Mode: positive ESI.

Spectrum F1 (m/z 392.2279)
215.1280(999) [C11H19O4+]
143.0704(607) [C7H11O3+]
111.0445(601) [C6H7O2+]
161.0810(367) [C7H13O4+]
115.0757(327) [C6H11O2+]
129.0549(185) [C6H9O3+]
183.1018(116) [C10H15O3+]
83.0498(99) [C5H7O+]
97.0654(75) [C6H9O+]
149.0237(57) [C8H5O3+]
361.1849(41) [C17H29O8+ loss of CH5N]
357.2070(37)
375.2165(27)
329.2120(26)
119.0858(26)
297.1847(26)
297.1493(25)
150.0273(25)
101.0602(24)
109.1018(23)
95.0860(22)
357.1687(22)
107.0860(21)
133.1017(21)
339.1974(20)
233.1383(20)
265.1220(20)
109.0651(19)
Result: Likely formula C18H30O8 ([M+NH4]+, ion C18H34NO8+). Confidence 0.99. RT = 5.2 min.
Candidates for C18H30O8 [M+NH4]+, with the chance of each: COC(=O)CCCCC(=O)OCCCCOC(=O)CCCCC(=O)OC 0.31 | not listed 0.69

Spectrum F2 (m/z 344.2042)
263.1278(999) [C15H19O4+ loss of C2H11NO2]
231.1018(807) [C14H15O3+]
203.1070(641)
235.1329(340) [C14H19O3+]
189.0913(327) [C12H13O2+]
295.1560(286) [C16H23O5+ loss of CH7NO]
175.1119(267) [C12H15O+]
161.0967(196) [C11H13O+]
185.0967(147) [C13H13O+]
115.0758(133) [C6H11O2+]
157.1015(132) [C12H13+]
221.1180(131)
133.1017(129) [C10H13+]
119.0860(125) [C9H11+]
245.1539(113) [C16H21O2+ loss of CH9NO4]
81.0706(109) [C6H9+]
95.0861(107) [C7H11+]
277.1444(103) [C16H21O4+ loss of CH9NO2]
217.1232(98) [C14H17O2+]
213.0921(92) [C14H13O2+]
245.1186(83) [C15H17O3+ loss of C2H13NO3]
121.1016(81) [C9H13+]
207.1394(81) [C13H19O2+]
129.0916(74) [C7H13O2+]
309.2068(74)
109.1016(72) [C8H13+]
189.1276(72) [C13H17O+]
135.0810(70) [C9H11O+]
Result: Likely formula C17H26O6 ([M+NH4]+, ion C17H30NO6+). Confidence 0.95. RT = 5.3 min

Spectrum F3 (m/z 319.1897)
151.0756(999) [C9H11O2+]
319.1904(608) [C19H27O4+ precursor]
195.1019(443) [C11H15O3+]
301.1802(327) [C19H25O3+ loss of H2O]
301.2168(252)
259.1699(249) [C17H23O2+ loss of C2H4O2]
95.0861(217) [C7H11+]
259.1339(213) [C16H19O3+ loss of C3H8O]
133.1013(207) [C10H13+]
145.1013(196) [C11H13+]
287.1651(193) [C18H23O3+ loss of CH4O]
159.1172(191) [C12H15+]
241.1596(182) [C17H21O+ loss of C2H6O3]
273.1856(182) [C18H25O2+ loss of CH2O2]
91.0552(180) [C7H7+]
241.1232(179) [C16H17O2+ loss of C3H10O2]
109.1017(171) [C8H13+]
287.1281(167)
119.0859(167) [C9H11+]
199.1119(167) [C14H15O+]
185.0965(166) [C13H13O+]
213.1273(166) [C15H17O+]
137.0602(165) [C8H9O2+]
93.0705(165) [C7H9+]
157.1017(157) [C12H13+]
227.1080(151)
245.1171(151) [C15H17O3+ loss of C4H10O]
107.0862(150) [C8H11+]
Result: Ion formula C19H27O4+; adduct and structure open. Confidence 0.97. RT = 5.0 min

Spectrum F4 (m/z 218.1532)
119.0495(999) [C8H7O+ loss of C6H13N]
218.1541(927) [C14H20NO+ precursor]
164.1072(614) [C10H14NO+ loss of C4H6]
146.0961(76) [C10H12N+ loss of C4H8O]
118.0656(58) [C8H8N+]
93.0703(34)
91.0549(32)
160.1205(28)
162.0991(26)
158.1045(21)
109.0651(18)
172.1202(18)
144.0883(14)
200.1513(12)
207.8257(11)
143.0859(11)
123.0513(10)
Result: Likely formula C14H19NO ([M+H]+, ion C14H20NO+). Class: Benzene and substituted derivatives. Confidence 0.98. RT = 5.2 min

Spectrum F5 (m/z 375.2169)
375.2164(999) [C22H31O5+ precursor]
357.2062(437) [C22H29O4+ loss of H2O]
343.1910(316) [C21H27O4+ loss of CH4O]
119.0858(238) [C9H11+]
95.0861(237) [C7H11+]
357.1684(233)
145.1015(225) [C11H13+]
133.1012(213) [C10H13+]
107.0863(201) [C8H11+]
171.1169(190) [C13H15+]
159.1166(180) [C12H15+]
81.0706(179) [C6H9+]
135.0806(177) [C9H11O+]
105.0704(174) [C8H9+]
121.1016(172) [C9H13+]
329.2114(169) [C21H29O3+ loss of CH2O2]
157.1015(168) [C12H13+]
297.1850(168) [C20H25O2+ loss of C2H6O3]
297.1497(166) [C19H21O3+ loss of C3H10O2]
255.1389(163) [C17H19O2+]
93.0706(160) [C7H9+]
283.1337(158)
311.2005(157) [C21H27O2+ loss of CH2O2 + H2O]
149.0964(157) [C10H13O+]
147.1172(155) [C11H15+]
269.1538(154) [C18H21O2+]
227.1436(152) [C16H19O+]
161.0965(150) [C11H13O+]
Result: Ion formula C22H31O5+; adduct and structure open. Confidence 1.00. RT = 5.0 min

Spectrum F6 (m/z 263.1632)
263.1649(999) [C16H23O3+ precursor]
203.1067(680) [C13H15O2+ loss of C3H8O]
203.1437(560) [C14H19O+ loss of C2H4O2]
231.1381(506) [C15H19O2+ loss of CH4O]
245.1536(436) [C16H21O2+ loss of H2O]
161.0964(386) [C11H13O+]
175.1121(379) [C12H15O+ loss of C4H8O2]
231.1024(365)
189.1275(358) [C13H17O+ loss of C3H6O2]
119.0858(336) [C9H11+]
189.0916(312) [C12H13O2+ loss of C4H10O]
133.1012(283) [C10H13+]
185.1330(267) [C14H17+ loss of C2H6O3]
185.0962(252) [C13H13O+ loss of C3H10O2]
157.1012(250) [C12H13+]
143.0856(245) [C11H11+]
145.1012(236) [C11H13+]
217.1590(233) [C15H21O+ loss of CH2O2]
93.0704(220) [C7H9+]
159.1168(216) [C12H15+]
147.1172(212) [C11H15+]
107.0861(206) [C8H11+]
175.1484(204) [C13H19+ loss of C3H4O3]
171.1170(196) [C13H15+ loss of C3H8O3]
245.1170(191)
147.0804(190) [C10H11O+]
105.0703(188) [C8H9+]
213.1277(183) [C15H17O+ loss of CH6O2]
Result: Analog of Damsin (C=C1C(=O)OC2C1CCC(C)C1CCC(=O)C12C); mass difference +14.0157, +CH2. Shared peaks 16, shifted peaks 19. That gives C16H22O3 ([M+H]+). The formula is firmer than the structure. RT = 5.1 min

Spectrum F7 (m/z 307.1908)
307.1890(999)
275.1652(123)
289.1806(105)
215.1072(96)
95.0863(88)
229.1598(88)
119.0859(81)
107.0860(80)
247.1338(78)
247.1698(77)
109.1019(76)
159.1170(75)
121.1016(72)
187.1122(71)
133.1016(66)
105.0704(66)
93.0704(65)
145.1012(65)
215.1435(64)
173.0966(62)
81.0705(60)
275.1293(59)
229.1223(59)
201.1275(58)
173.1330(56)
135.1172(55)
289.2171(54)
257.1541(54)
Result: Not annotated. RT = 5.4 min

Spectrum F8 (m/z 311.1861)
209.1173(999) [C12H17O3+]
237.1120(729) [C13H17O4+ loss of C4H10O]
233.1537(189) [C15H21O2+ loss of C2H6O3]
293.1764(128) [C17H25O4+ loss of H2O]
107.0862(128) [C8H11+]
255.1217(127)
153.0549(124) [C8H9O3+]
145.1015(121) [C11H13+]
191.1069(120) [C12H15O2+]
119.0861(118) [C9H11+]
101.0603(116) [C5H9O2+]
279.1230(105)
279.1598(104) [C16H23O4+ loss of CH4O]
177.0913(101) [C11H13O2+]
81.0706(100) [C6H9+]
159.1172(100) [C12H15+]
133.1019(96) [C10H13+]
129.0550(95) [C6H9O3+]
261.1479(87) [C16H21O3+ loss of CH6O2]
93.0706(87) [C7H9+]
95.0863(84) [C7H11+]
173.0961(84)
121.1015(83) [C9H13+]
201.1290(82) [C14H17O+]
109.1022(81) [C8H13+]
149.0972(81) [C10H13O+]
219.1396(80) [C14H19O2+ loss of C3H8O3]
251.1285(73) [C14H19O4+ loss of C3H8O]
Result: Best ion formula, uncertain: C17H27O5+. Confidence 0.77. RT = 5.1 min

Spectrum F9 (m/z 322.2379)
322.2379(999) [C19H32NO3+ precursor]
191.1797(502) [C14H23+]
95.0862(344) [C7H11+]
104.0711(240) [C4H10NO2+]
109.1018(226) [C8H13+]
219.1746(221) [C15H23O+]
121.1016(142) [C9H13+]
86.0609(130) [C4H8NO+]
130.0502(122) [C5H8NO3+]
123.1171(121) [C9H15+]
203.1065(114)
305.1748(101)
93.0703(98) [C7H9+]
81.0706(96) [C6H9+]
137.0963(94) [C9H13O+]
135.1169(81) [C10H15+]
287.1643(76)
107.0862(75) [C8H11+]
201.1642(74) [C15H21+]
133.1014(62) [C10H13+]
95.0496(59) [C6H7O+]
137.1325(55) [C10H17+]
259.1693(54) [C17H23O2+ loss of C2H9NO]
187.0963(54)
240.1585(53)
123.0807(53) [C8H11O+]
149.0960(51) [C10H13O+]
159.1168(49) [C12H15+]
Result: Ion formula C19H32NO3+; adduct and structure open. Confidence 1.00. RT = 5.1 min

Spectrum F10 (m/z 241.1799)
209.1538(999) [C13H21O2+ loss of CH4O]
107.0860(177) [C8H11+]
163.1482(174) [C12H19+ loss of C2H6O3]
95.0861(170) [C7H11+]
81.0705(148) [C6H9+]
121.1015(135) [C9H13+]
93.0704(115) [C7H9+]
83.0862(97) [C6H11+]
97.1018(85) [C7H13+]
173.1324(80) [C13H17+ loss of CH8O3]
153.0911(74) [C9H13O2+ loss of C5H12O]
79.0549(73) [C6H7+]
109.1017(63) [C8H13+]
97.0654(60) [C6H9O+]
223.1691(59) [C14H23O2+ loss of H2O]
181.1585(59) [C12H21O+ loss of C2H4O2]
131.0857(59) [C10H11+]
125.0964(58) [C8H13O+]
135.1170(56) [C10H15+]
111.0807(55) [C7H11O+]
209.1194(50)
123.1172(49) [C9H15+]
145.1013(46) [C11H13+ loss of C3H12O3]
181.1223(45) [C11H17O2+ loss of C3H8O]
149.0963(42)
163.1115(41) [C11H15O+ loss of C3H10O2]
135.0809(37)
241.1814(35) [C14H25O3+ precursor]
Result: Likely formula C14H24O3 ([M+H]+, ion C14H25O3+). Confidence 0.84. RT = 5.0 min

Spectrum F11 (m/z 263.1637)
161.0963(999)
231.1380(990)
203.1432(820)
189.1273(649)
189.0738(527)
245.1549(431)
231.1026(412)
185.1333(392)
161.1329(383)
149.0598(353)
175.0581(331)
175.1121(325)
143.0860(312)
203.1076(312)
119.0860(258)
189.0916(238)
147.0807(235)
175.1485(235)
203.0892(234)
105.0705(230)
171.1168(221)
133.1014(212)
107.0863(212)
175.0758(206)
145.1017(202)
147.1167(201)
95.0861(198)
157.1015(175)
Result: Unassigned. RT = 5.4 min

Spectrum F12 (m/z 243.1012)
243.1019(999) [C15H15O3+ precursor]
225.0916(124) [C15H13O2+ loss of H2O]
215.1070(72) [C14H15O2+ loss of CO]
228.0790(39) [C14H12O3+•]
113.0603(37) [C6H9O2+]
225.1261(33)
201.1274(30)
95.0859(28) [C7H11+]
183.1173(28)
187.0758(26) [C12H11O2+ loss of C3H4O]
183.0813(24) [C13H11O+ loss of C2H4O2]
169.1015(23) [C13H13+ loss of C2H2O3]
81.0705(21) [C6H9+]
123.0808(19) [C8H11O+]
105.0703(19) [C8H9+]
197.1327(18)
159.0809(18) [C11H11O+ loss of C4H4O2]
211.1600(17)
155.0856(17) [C12H11+ loss of C3H4O3]
133.1013(17)
215.1432(16)
119.0856(16) [C9H11+]
147.1168(16)
201.0912(16) [C13H13O2+ loss of C2H2O]
109.1018(16)
197.0962(16) [C14H13O+ loss of CH2O2]
109.0651(15) [C7H9O+]
151.0755(15) [C9H11O2+ loss of C6H4O]
Result: Ion formula C15H15O3+; adduct and structure open. Confidence 1.00. RT = 4.9 min

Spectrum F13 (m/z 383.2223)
383.2222(999) [C24H31O4+ precursor]
107.0861(121) [C8H11+]
119.0855(120) [C9H11+]
95.0860(112) [C7H11+]
365.2117(102) [C24H29O3+ loss of H2O]
93.0705(93) [C7H9+]
121.1016(89) [C9H13+]
97.0654(87) [C6H9O+]
337.2159(86) [C23H29O2+ loss of CH2O2]
149.0963(84) [C10H13O+]
133.1016(83) [C10H13+]
109.1020(83) [C8H13+]
123.0808(83) [C8H11O+]
109.0653(81) [C7H9O+]
173.0967(78) [C12H13O+]
199.1123(77) [C14H15O+]
81.0707(76) [C6H9+]
135.0808(75) [C9H11O+]
135.1170(74) [C10H15+]
105.0705(71) [C8H9+]
197.1329(69) [C15H17+]
365.1734(66)
171.1171(65) [C13H15+]
161.0965(64) [C11H13O+]
143.0858(63) [C11H11+]
145.1015(62) [C11H13+]
217.1230(61) [C14H17O2+]
137.0963(60) [C9H13O+]
Result: Ion formula C24H31O4+; adduct and structure open. Confidence 0.92. RT = 5.2 min

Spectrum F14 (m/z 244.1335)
244.1334(999) [C15H18NO2+ precursor]
202.1228(130) [C13H16NO+ loss of C2H2O]
211.0993(125) [C14H13NO+•]
202.0856(55)
210.0913(35) [C14H12NO+ loss of CH6O]
226.1239(28) [C15H16NO+ loss of H2O]
160.0756(28) [C10H10NO+ loss of C5H8O]
184.0756(27) [C12H10NO+ loss of C3H8O]
226.2166(26)
95.0863(22) [C7H11+]
142.0658(21) [C10H8N+]
191.1803(18)
121.1010(17) [C9H13+]
227.2013(16)
183.0677(15) [C12H9NO+•]
123.1169(13) [C9H15+]
109.1016(13) [C8H13+]
151.1491(12)
129.0702(12) [C10H9+]
Result: Likely formula C15H17NO2 ([M+H]+, ion C15H18NO2+). Confidence 1.00. RT = 5.5 min

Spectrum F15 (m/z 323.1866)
291.1597(999) [C17H23O4+ loss of CH4O]
245.1541(811) [C16H21O2+ loss of C2H6O3]
213.1278(807) [C15H17O+]
231.1379(760) [C15H19O2+ loss of C3H8O3]
273.1506(593) [C17H21O3+ loss of CH6O2]
171.1167(541) [C13H15+]
95.0861(521) [C7H11+]
185.1327(516) [C14H17+]
259.1330(509) [C16H19O3+ loss of C2H8O2]
119.0860(491) [C9H11+]
217.1230(486) [C14H17O2+]
189.0914(438) [C12H13O2+]
145.1011(395) [C11H13+]
133.1016(362) [C10H13+]
203.1066(359) [C13H15O2+]
109.1016(353) [C8H13+]
81.0707(351) [C6H9+]
147.1171(349) [C11H15+]
121.1014(340) [C9H13+]
305.0823(338)
157.1015(335) [C12H13+]
323.1845(328) [C18H27O5+ precursor]
263.1639(327) [C16H23O3+ loss of C2H4O2]
107.0861(325) [C8H11+]
231.1025(322)
189.1282(315) [C13H17O+]
135.0805(308) [C9H11O+]
247.1689(306) [C16H23O2+ loss of C2H4O3]
Result: Ion formula C18H27O5+; adduct and structure open. This ion alone may not settle the call. Confidence 0.94. RT = 5.1 min

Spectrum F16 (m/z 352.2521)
334.2413(999) [C17H36NO3S+ loss of H2O]
124.0066(640) [C2H6NO3S+]
352.2523(219) [C17H38NO4S+ precursor]
95.0862(179) [C7H11+]
109.1017(140) [C8H13+]
81.0705(139) [C6H9+]
252.2688(132) [C17H34N+ loss of H4O4S]
105.9962(93) [C2H4NO2S+]
317.2116(67)
123.1172(57) [C9H15+]
83.0861(56) [C6H11+]
97.1016(45) [C7H13+]
299.2008(38)
335.1859(35)
257.1534(32)
320.1886(32)
303.1587(25)
121.1015(25)
271.2064(23)
317.1758(23)
93.0705(23)
107.0860(22)
289.1811(22)
133.1014(21)
105.0706(19)
171.1174(19)
335.2216(19)
278.1786(18)
Result: Likely formula C17H37NO4S ([M+H]+, ion C17H38NO4S+). Class: Organic sulfonic acids and derivatives. Confidence 0.97. RT = 5.3 min.
Candidates for C17H37NO4S [M+H]+, with the chance of each: Capnine, CC(C)CCCCCCCCCCCC(O)C(N)CS(=O)(=O)O 0.30 | CCCCCCCCCCCCCCC(O)C(N)CS(=O)(=O)O (in silico) 0.08 | not listed 0.62

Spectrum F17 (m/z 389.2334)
389.2330(999) [C23H33O5+ precursor]
371.2224(358) [C23H31O4+ loss of H2O]
145.1012(275) [C11H13+]
109.1017(267) [C8H13+]
343.2268(239) [C22H31O3+ loss of CH2O2]
107.0863(202) [C8H11+]
133.1018(199) [C10H13+]
95.0864(180) [C7H11+]
357.2073(174) [C22H29O4+ loss of CH4O]
311.2023(173) [C21H27O2+ loss of C2H6O3]
121.1021(170) [C9H13+]
119.0864(170) [C9H11+]
105.0708(160) [C8H9+]
135.0813(153) [C9H11O+]
161.0972(143) [C11H13O+]
93.0708(142) [C7H9+]
81.0708(141) [C6H9+]
157.1020(139) [C12H13+]
147.1176(135) [C11H15+]
339.1987(135) [C22H27O3+ loss of CH6O2]
187.1494(131) [C14H19+]
175.1133(129) [C12H15O+]
151.1128(128) [C10H15O+]
371.2612(127)
149.0968(124) [C10H13O+]
159.1174(121) [C12H15+]
325.2179(117) [C22H29O2+ loss of CH2O2 + H2O]
137.0967(116) [C9H13O+]
Result: Ion formula C23H33O5+; adduct and structure open. Confidence 0.99. RT = 5.4 min

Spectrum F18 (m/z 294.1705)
231.1382(999) [C15H19O2+ loss of CH5NO2]
259.1331(926) [C16H19O3+ loss of H2O + NH3]
277.1437(863) [C16H21O4+ loss of NH3]
217.0863(602) [C13H13O3+ loss of C3H11NO]
241.1225(321) [C16H17O2+ loss of 2 H2O + NH3]
165.0913(203) [C10H13O2+]
215.1070(199) [C14H15O2+ loss of C2H9NO2]
217.1210(181)
189.0912(150) [C12H13O2+]
203.1070(123) [C13H15O2+ loss of C3H9NO2]
213.1273(90) [C15H17O+ loss of CH7NO3]
151.0755(83) [C9H11O2+]
189.1277(82) [C13H17O+]
139.0755(76) [C8H11O2+]
93.0704(54) [C7H9+]
185.1330(50) [C14H17+]
199.1116(50) [C14H15O+ loss of C2H9NO3]
249.1119(49) [C14H17O4+ loss of C2H7N]
177.0911(48) [C11H13O2+]
203.1435(47) [C14H19O+ loss of C2H5NO3]
175.1118(42) [C12H15O+]
226.0986(42)
175.0761(40) [C11H11O2+]
244.1097(39)
187.1118(36)
171.1165(34)
216.1137(31)
277.2163(29)
Result: Likely formula C16H20O4 ([M+NH4]+, ion C16H24NO4+). Confidence 0.98. RT = 5.1 min.
Candidates for C16H20O4 [M+NH4]+, with the chance of each: CC1=C(C)C(=O)C(CCC2(C)CCC(=O)O2)=C(C)C1=O 0.24 | CC(=CCC1=C(C)C(=O)C(C)=C(C)C1=O)CCC(=O)O 0.16 | not listed 0.60

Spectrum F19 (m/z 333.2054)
315.1947(999) [C20H27O3+ loss of H2O]
333.2057(659) [C20H29O4+ precursor]
123.1173(570) [C9H15+]
119.0859(368) [C9H11+]
107.0859(322) [C8H11+]
95.0859(311) [C7H11+]
121.1017(291) [C9H13+]
287.2013(279) [C19H27O2+ loss of CH2O2]
93.0703(278) [C7H9+]
109.1014(277) [C8H13+]
145.1016(274) [C11H13+]
297.1844(273) [C20H25O2+ loss of 2 H2O]
159.1173(261) [C12H15+]
273.1856(256) [C18H25O2+ loss of C2H4O2]
269.1909(235) [C19H25O+ loss of CH2O2 + H2O]
81.0706(221) [C6H9+]
135.1174(221) [C10H15+]
157.1016(219) [C12H13+]
135.0808(215)
173.1330(208) [C13H17+]
173.0967(204)
91.0549(204) [C7H7+]
149.0965(201) [C10H13O+]
171.1169(188) [C13H15+]
213.1279(182) [C15H17O+]
227.1076(182)
301.1812(181)
131.0860(180) [C10H11+]
Result: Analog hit: 12,15-dihydroxy-7-methyl-8-oxabicyclo[11.3.0]hexadeca-2,10-dien-9-one | CC1CCCC=CC2CC(O)CC2C(O)C=CC(=O)O1 | [M+H-H2O]+ | delta +70.0419 | +C4H6O. (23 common, 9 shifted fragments) Ion formula C20H29O4+. The scaffold is a hypothesis. RT = 5.4 min

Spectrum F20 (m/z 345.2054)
277.2163(999)
121.1015(726) [C9H13+]
139.1119(653) [C9H15O+]
264.1311(595)
345.2059(529) [C21H29O4+ precursor]
95.0861(482) [C7H11+]
309.2430(415)
81.0706(382) [C6H9+]
295.2268(375)
204.1101(336)
113.0965(329) [C7H13O+]
107.0861(324) [C8H11+]
93.0705(306) [C7H9+]
217.1441(283) [C11H21O4+]
147.1170(277) [C11H15+]
232.1051(273)
85.1019(257) [C6H13+]
149.0960(248) [C10H13O+]
183.1385(245) [C11H19O2+]
203.1072(214) [C13H15O2+]
327.1960(209) [C21H27O3+ loss of H2O]
313.1807(193) [C20H25O3+ loss of CH4O]
165.1277(192) [C11H17O+]
133.1013(192) [C10H13+]
109.1017(190) [C8H13+]
105.0705(186) [C8H9+]
155.1066(184) [C9H15O2+]
119.0855(166) [C9H11+]
Result: Ion formula C21H29O4+; adduct and structure open. Confidence 0.93. RT = 5.3 min

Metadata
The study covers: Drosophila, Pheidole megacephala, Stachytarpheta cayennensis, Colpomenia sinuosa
Instrument: Q Exactive
Sample metadata: material: seawater dissolved organic matter; latitude and longitude as deposited: 21.64 N, 158.06 W; method: C18 reverse phase, positive mode, Q Exactive; extract: methanol (100%)
Dataset: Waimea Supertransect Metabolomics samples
